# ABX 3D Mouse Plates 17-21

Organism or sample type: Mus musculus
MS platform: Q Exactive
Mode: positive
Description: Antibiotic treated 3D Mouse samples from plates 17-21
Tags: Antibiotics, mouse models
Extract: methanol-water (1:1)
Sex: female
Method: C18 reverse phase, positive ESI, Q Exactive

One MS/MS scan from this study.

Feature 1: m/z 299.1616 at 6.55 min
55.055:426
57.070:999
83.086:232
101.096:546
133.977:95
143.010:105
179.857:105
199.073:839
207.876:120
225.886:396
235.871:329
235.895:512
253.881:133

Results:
1 (299.1616): [M+H]+ of C12H27O6P. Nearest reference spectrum Bis(2-butoxyethyl) hydrogen phosphate, CCCCOCCOP(=O)(O)OCCOCCCC; the fit is partial, so an isomer is as likely.
Peak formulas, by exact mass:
- 55.055 C4H7+
- 57.070 C4H9+
- 83.086 C6H11+
- 101.096 C6H13O+
- 143.010 C2H8O5P+
- 199.073 C6H16O5P+
